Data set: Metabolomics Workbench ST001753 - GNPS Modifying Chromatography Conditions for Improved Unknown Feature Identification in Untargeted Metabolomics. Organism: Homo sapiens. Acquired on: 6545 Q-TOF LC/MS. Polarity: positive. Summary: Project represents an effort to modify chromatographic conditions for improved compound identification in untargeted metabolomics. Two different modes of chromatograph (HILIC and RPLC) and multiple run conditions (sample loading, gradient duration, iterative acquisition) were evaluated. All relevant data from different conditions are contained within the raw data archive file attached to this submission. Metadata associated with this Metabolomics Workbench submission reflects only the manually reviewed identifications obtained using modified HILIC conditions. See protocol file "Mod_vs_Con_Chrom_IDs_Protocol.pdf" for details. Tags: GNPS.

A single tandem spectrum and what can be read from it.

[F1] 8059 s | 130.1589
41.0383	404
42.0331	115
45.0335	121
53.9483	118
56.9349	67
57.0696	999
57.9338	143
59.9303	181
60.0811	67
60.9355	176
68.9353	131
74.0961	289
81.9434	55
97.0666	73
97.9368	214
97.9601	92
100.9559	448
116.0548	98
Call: Composition C8H20N+; not identified further.
Peak assignments: 41.0383 C3H5+; 57.0696 C4H9+; 60.0811 C3H10N+; 74.0961 C4H12N+
